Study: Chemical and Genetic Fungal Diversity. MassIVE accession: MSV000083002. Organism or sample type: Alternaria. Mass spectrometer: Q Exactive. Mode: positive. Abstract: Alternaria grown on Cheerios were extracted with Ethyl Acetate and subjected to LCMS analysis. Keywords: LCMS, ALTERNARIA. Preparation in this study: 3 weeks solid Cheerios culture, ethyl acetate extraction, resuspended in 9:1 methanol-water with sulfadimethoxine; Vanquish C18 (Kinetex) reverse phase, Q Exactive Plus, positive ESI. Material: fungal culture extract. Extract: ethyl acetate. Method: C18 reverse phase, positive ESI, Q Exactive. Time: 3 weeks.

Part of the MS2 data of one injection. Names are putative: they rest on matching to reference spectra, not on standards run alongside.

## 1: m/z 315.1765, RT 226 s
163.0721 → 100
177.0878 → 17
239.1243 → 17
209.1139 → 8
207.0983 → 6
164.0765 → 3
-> The ion is C12H23N6O4+. This ion alone may not settle the call.
Annotated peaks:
  239.1243 C9H15N6O2+ (loss of C3H8O2)
  209.1139 C8H13N6O+
  163.0721 C6H7N6+

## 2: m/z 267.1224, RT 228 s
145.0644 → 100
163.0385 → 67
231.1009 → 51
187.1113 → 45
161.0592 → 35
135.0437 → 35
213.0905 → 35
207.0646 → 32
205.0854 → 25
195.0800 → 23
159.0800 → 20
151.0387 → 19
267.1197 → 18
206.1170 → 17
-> Likely formula C14H18O5 ([M+H]+, ion C14H19O5+).
Possible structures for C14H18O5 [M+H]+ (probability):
  CC(O)CC(O)CC1Cc2cccc(O)c2C(=O)O1 (in silico) (13%)
  O=C1OC(CCCC(O)CO)Cc2cccc(O)c21 (11%)
  none of these (76%)
Annotated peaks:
  267.1197 C14H19O5+ (precursor)
  231.1009 C14H15O3+ (loss of 2 H2O)
  213.0905 C14H13O2+ (loss of 3 H2O)
  207.0646 C11H11O4+ (loss of C3H8O)
  205.0854 C12H13O3+ (loss of C2H6O2)
  195.0800 C14H11O+ (loss of H8O4)
  187.1113 C13H15O+ (loss of CH4O4)
  163.0385 C9H7O3+
  161.0592 C10H9O2+
  159.0800 C11H11O+
  151.0387 C8H7O3+
  145.0644 C10H9O+
  135.0437 C8H7O2+

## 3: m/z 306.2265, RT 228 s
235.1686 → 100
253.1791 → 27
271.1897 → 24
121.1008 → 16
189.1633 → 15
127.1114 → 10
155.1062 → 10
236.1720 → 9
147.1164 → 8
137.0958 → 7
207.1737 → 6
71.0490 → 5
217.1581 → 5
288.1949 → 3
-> Likely formula C15H28O5 ([M+NH4]+, ion C15H32NO5+).
Annotated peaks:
  271.1897 C15H27O4+ (loss of H2O + NH3)
  253.1791 C15H25O3+ (loss of 2 H2O + NH3)
  235.1686 C15H23O2+ (loss of H9NO3)
  217.1581 C15H21O+ (loss of H11NO4)
  207.1737 C14H23O+ (loss of CH9NO4)
  189.1633 C14H21+
  155.1062 C9H15O2+
  147.1164 C11H15+
  137.0958 C9H13O+
  127.1114 C8H15O+
  71.0490 C4H7O+

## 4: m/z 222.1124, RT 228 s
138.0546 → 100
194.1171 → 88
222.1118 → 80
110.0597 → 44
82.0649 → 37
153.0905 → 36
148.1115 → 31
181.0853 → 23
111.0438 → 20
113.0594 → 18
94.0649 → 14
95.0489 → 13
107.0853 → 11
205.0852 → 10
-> The ion is C12H16NO3+.
Annotated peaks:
  222.1118 C12H16NO3+ (precursor)
  205.0852 C12H13O3+ (loss of NH3)
  194.1171 C11H16NO2+ (loss of CO)
  181.0853 C10H13O3+ (loss of C2H3N)
  153.0905 C9H13O2+ (loss of C3H3NO)
  148.1115 C10H14N+ (loss of C2H2O3)
  138.0546 C7H8NO2+ (loss of C5H8O)
  113.0594 C6H9O2+
  111.0438 C6H7O2+
  110.0597 C6H8NO+
  107.0853 C8H11+
  95.0489 C6H7O+
  94.0649 C6H8N+
  82.0649 C5H8N+

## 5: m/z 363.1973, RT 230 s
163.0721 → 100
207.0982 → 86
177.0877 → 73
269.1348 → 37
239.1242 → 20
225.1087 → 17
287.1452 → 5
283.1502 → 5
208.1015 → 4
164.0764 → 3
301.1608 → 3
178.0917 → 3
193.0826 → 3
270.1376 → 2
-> Likely formula C13H26N6O6 ([M+H]+, ion C13H27N6O6+). Likely class: Organonitrogen compounds.
Possible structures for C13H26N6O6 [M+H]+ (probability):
  COCN(CO)c1nc(N(CO)COC)nc(N(COC)COC)n1 (46%)
  COCN(COC)c1nc(N(CO)CO)nc(N(COC)COC)n1 (23%)
  none of these (31%)
Annotated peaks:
  287.1452 C10H19N6O4+ (loss of C3H8O2)
  283.1502 C11H19N6O3+ (loss of C2H8O3)
  269.1348 C10H17N6O3+ (loss of C3H10O3)
  177.0877 C7H9N6+
  163.0721 C6H7N6+

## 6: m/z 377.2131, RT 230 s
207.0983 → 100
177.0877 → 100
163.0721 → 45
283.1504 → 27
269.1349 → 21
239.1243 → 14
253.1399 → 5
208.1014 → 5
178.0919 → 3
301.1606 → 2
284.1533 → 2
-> C14H28N6O6, [M+H]+, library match (level 2). SMILES COCN(CO)c1nc(N(COC)COC)nc(N(COC)COC)n1.
Annotated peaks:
  301.1606 C11H21N6O4+ (loss of C3H8O2)
  283.1504 C11H19N6O3+ (loss of C3H10O3)
  207.0983 C8H11N6O+
  177.0877 C7H9N6+
  163.0721 C6H7N6+

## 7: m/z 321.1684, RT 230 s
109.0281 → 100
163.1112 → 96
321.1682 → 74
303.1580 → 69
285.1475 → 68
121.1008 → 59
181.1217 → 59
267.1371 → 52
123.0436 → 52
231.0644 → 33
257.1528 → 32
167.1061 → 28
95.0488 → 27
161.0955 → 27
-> The ion is C18H25O5+.
Annotated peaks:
  321.1682 C18H25O5+ (precursor)
  303.1580 C18H23O4+ (loss of H2O)
  285.1475 C18H21O3+ (loss of 2 H2O)
  267.1371 C18H19O2+ (loss of 3 H2O)
  257.1528 C17H21O2+ (loss of CH2O2 + H2O)
  181.1217 C11H17O2+
  167.1061 C10H15O2+
  163.1112 C11H15O+
  161.0955 C11H13O+
  123.0436 C7H7O2+
  109.0281 C6H5O2+
  95.0488 C6H7O+

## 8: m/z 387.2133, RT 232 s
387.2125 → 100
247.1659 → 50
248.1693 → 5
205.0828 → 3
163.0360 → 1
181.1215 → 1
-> Likely formula C21H32O5 ([M+Na]+, ion C21H32NaO5+).
Possible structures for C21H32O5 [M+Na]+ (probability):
  Talarolutin B, CC1CC(=O)C2=C(O1)OC1(C)CCC3C(C)(C)C(O)CC(O)C3(C)C1C2 (22%)
  Tricycloalternarene 6a, CC(CCC(O)C(C)(C)O)C1=CCC2(C)OC3=C(CC12)C(=O)CCC3O (11%)
  Tricycloalternarene E, CC(CO)CCCC(C)C1=CCC2(C)OC3=C(CC12O)C(=O)C(O)CC3 (11%)
  Tricycloalternarene 6b, CC(CCC(O)C(C)(C)O)C1=CCC2(C)OC3=C(CC12)C(=O)C(O)CC3 (8%)
  none of these (48%)
Annotated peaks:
  387.2125 C21H32NaO5+ (precursor)
  247.1659 C14H24NaO2+
  205.0828 C10H14NaO3+

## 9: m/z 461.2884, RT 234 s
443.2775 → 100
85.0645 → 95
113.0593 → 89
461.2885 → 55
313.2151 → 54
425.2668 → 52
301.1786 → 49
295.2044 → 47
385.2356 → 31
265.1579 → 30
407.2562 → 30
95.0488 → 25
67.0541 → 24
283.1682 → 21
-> The ion is C27H41O6+.
Annotated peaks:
  461.2885 C27H41O6+ (precursor)
  443.2775 C27H39O5+ (loss of H2O)
  425.2668 C27H37O4+ (loss of 2 H2O)
  407.2562 C27H35O3+ (loss of 3 H2O)
  385.2356 C24H33O4+ (loss of C3H8O2)
  313.2151 C21H29O2+
  301.1786 C19H25O3+
  295.2044 C21H27O+
  283.1682 C19H23O2+
  113.0593 C6H9O2+
  95.0488 C6H7O+
  85.0645 C5H9O+
  67.0541 C5H7+

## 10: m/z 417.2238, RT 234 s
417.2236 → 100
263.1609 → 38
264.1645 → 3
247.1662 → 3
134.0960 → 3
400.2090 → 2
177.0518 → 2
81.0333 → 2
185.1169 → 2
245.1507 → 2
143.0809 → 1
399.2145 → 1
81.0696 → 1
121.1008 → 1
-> Likely formula C22H34O6 ([M+Na]+, ion C22H34NaO6+). Likely class: Prenol lipids.
Possible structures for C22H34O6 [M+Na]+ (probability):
  Guignardone W, COC1CC(O)C2=C(CC3C(C(C)=CCC(O)C(C)(C)O)CCC3(C)O2)C1=O (15%)
  none of these (85%)
Annotated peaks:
  417.2236 C22H34NaO6+ (precursor)
  263.1609 C14H24NaO3+
  247.1662 C14H24NaO2+
  245.1507 C14H22NaO2+
  185.1169 C10H17O3+
  177.0518 C8H10NaO3+
  81.0333 C5H5O+

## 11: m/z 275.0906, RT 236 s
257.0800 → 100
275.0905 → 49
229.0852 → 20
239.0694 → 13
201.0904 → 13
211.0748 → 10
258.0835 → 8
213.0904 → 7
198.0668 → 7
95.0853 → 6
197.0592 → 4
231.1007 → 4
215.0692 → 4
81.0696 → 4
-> The ion is C15H15O5+. Likely class: Benzopyrans.
Annotated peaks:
  275.0905 C15H15O5+ (precursor)
  257.0800 C15H13O4+ (loss of H2O)
  239.0694 C15H11O3+ (loss of 2 H2O)
  231.1007 C14H15O3+ (loss of CO2)
  229.0852 C14H13O3+ (loss of CH2O2)
  215.0692 C13H11O3+ (loss of C2H4O2)
  213.0904 C14H13O2+ (loss of CH2O3)
  211.0748 C14H11O2+ (loss of CH2O2 + H2O)
  201.0904 C13H13O2+ (loss of C2H2O3)
  197.0592 C13H9O2+ (loss of C2H6O3)
  95.0853 C7H11+

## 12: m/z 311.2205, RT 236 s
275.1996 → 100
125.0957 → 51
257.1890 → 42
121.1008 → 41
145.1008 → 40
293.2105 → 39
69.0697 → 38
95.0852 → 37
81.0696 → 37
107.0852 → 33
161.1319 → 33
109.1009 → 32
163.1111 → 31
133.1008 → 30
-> The ion is C18H31O4+. Likely class: Fatty Acyls.
Annotated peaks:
  293.2105 C18H29O3+ (loss of H2O)
  275.1996 C18H27O2+ (loss of 2 H2O)
  257.1890 C18H25O+ (loss of 3 H2O)
  163.1111 C11H15O+
  161.1319 C12H17+
  145.1008 C11H13+
  133.1008 C10H13+
  125.0957 C8H13O+
  109.1009 C8H13+
  107.0852 C8H11+
  95.0852 C7H11+
  81.0696 C6H9+
  69.0697 C5H9+

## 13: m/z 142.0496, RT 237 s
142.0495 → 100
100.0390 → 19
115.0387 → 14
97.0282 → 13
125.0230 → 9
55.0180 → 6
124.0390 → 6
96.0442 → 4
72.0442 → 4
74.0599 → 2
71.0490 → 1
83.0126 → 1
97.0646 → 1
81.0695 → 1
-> Likely formula C6H7NO3 ([M+H]+, ion C6H8NO3+).
Possible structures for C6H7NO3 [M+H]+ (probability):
  azepane-2,4,5-trione, O=C1CC(=O)C(=O)CCN1 (6%)
  4-acetyl-3-hydroxy-1,2-dihydropyrrol-5-one, CC(=O)C1=C(O)CNC1=O (4%)
  4-hydroxy-6-oxo-2,3-dihydro-1H-pyridine-5-carbaldehyde, O=CC1=C(O)CCNC1=O (3%)
  3-acetyl-4-hydroxy-1,2-dihydropyrrol-5-one, CC(=O)C1=C(O)C(=O)NC1 (3%)
  none of these (84%)
Annotated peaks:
  142.0495 C6H8NO3+ (precursor)
  125.0230 C6H5O3+ (loss of NH3)
  124.0390 C6H6NO2+ (loss of H2O)
  115.0387 C5H7O3+ (loss of HCN)
  100.0390 C4H6NO2+ (loss of C2H2O)
  97.0282 C5H5O2+ (loss of CH3NO)
  96.0442 C5H6NO+ (loss of CH2O2)
  83.0126 C4H3O2+ (loss of C2H5NO)
  72.0442 C3H6NO+ (loss of C3H2O2)
  71.0490 C4H7O+ (loss of C2HNO2)
  55.0180 C3H3O+ (loss of C3H5NO2)

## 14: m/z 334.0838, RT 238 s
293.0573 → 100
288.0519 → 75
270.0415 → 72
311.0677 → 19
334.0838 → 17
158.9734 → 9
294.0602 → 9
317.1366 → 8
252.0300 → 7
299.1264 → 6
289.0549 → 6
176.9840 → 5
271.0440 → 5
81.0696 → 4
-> No annotation.

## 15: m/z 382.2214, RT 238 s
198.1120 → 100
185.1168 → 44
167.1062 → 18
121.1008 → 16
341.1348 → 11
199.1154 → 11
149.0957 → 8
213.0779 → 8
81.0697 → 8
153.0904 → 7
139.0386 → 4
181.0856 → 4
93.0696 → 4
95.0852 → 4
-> The ion is C20H32NO6+.
Annotated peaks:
  198.1120 C10H16NO3+
  185.1168 C10H17O3+
  181.0856 C10H13O3+
  167.1062 C10H15O2+
  153.0904 C9H13O2+
  149.0957 C10H13O+
  139.0386 C7H7O3+
  81.0697 C6H9+

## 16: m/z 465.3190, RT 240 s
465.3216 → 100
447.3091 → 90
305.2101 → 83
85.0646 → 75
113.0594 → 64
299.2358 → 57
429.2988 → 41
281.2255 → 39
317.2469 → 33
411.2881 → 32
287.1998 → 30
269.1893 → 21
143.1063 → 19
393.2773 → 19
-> The ion is C27H45O6+. Likely class: Steroids and steroid derivatives.
Annotated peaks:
  465.3216 C27H45O6+ (precursor)
  447.3091 C27H43O5+ (loss of H2O)
  429.2988 C27H41O4+ (loss of 2 H2O)
  411.2881 C27H39O3+ (loss of 3 H2O)
  393.2773 C27H37O2+ (loss of H8O4)
  317.2469 C21H33O2+
  305.2101 C19H29O3+
  299.2358 C21H31O+
  287.1998 C19H27O2+
  143.1063 C8H15O2+
  113.0594 C6H9O2+
  85.0646 C5H9O+

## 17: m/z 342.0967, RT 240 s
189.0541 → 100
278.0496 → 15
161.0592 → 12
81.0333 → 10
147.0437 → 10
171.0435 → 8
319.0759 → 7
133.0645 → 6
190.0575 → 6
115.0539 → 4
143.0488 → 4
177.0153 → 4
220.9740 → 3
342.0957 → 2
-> The ion is C18H16NO6+. Likely class: Benzene and substituted derivatives.
Annotated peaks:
  342.0957 C18H16NO6+ (precursor)
  189.0541 C11H9O3+
  171.0435 C11H7O2+
  161.0592 C10H9O2+
  147.0437 C9H7O2+
  133.0645 C9H9O+
  115.0539 C9H7+
  81.0333 C5H5O+

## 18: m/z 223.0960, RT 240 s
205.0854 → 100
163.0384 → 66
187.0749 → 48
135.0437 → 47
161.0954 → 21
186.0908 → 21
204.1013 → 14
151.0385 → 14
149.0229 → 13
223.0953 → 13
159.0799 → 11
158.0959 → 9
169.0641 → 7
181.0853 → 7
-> Likely formula C12H14O4 ([M+H]+, ion C12H15O4+).
Annotated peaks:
  223.0953 C12H15O4+ (precursor)
  205.0854 C12H13O3+ (loss of H2O)
  187.0749 C12H11O2+ (loss of 2 H2O)
  181.0853 C10H13O3+ (loss of C2H2O)
  169.0641 C12H9O+ (loss of 3 H2O)
  163.0384 C9H7O3+ (loss of C3H8O)
  161.0954 C11H13O+ (loss of CH2O3)
  159.0799 C11H11O+ (loss of CH2O2 + H2O)
  151.0385 C8H7O3+ (loss of C4H8O)
  149.0229 C8H5O3+ (loss of C4H10O)
  135.0437 C8H7O2+ (loss of C4H8O2)

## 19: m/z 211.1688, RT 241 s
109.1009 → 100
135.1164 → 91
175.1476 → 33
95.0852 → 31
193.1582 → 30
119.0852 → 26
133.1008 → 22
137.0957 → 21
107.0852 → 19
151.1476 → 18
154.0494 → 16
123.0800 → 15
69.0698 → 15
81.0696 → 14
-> The ion is C13H23O2+.
Annotated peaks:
  193.1582 C13H21O+ (loss of H2O)
  175.1476 C13H19+ (loss of 2 H2O)
  151.1476 C11H19+ (loss of C2H4O2)
  137.0957 C9H13O+ (loss of C4H10O)
  135.1164 C10H15+ (loss of C3H8O2)
  133.1008 C10H13+ (loss of C3H10O2)
  123.0800 C8H11O+ (loss of C5H12O)
  109.1009 C8H13+
  107.0852 C8H11+
  95.0852 C7H11+
  81.0696 C6H9+
  69.0698 C5H9+

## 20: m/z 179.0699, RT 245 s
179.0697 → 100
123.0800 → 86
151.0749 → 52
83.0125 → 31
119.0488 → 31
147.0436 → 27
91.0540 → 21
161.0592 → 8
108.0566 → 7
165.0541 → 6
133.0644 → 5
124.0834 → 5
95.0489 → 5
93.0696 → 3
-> The ion is C10H11O3+.
Annotated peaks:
  179.0697 C10H11O3+ (precursor)
  165.0541 C9H9O3+ (loss of CH2)
  161.0592 C10H9O2+ (loss of H2O)
  151.0749 C9H11O2+ (loss of CO)
  147.0436 C9H7O2+ (loss of CH4O)
  133.0644 C9H9O+ (loss of CH2O2)
  123.0800 C8H11O+ (loss of C2O2)
  119.0488 C8H7O+ (loss of C2H4O2)
  95.0489 C6H7O+ (loss of C4H4O2)
  91.0540 C7H7+ (loss of C3H4O3)
  83.0125 C4H3O2+ (loss of C6H8O)
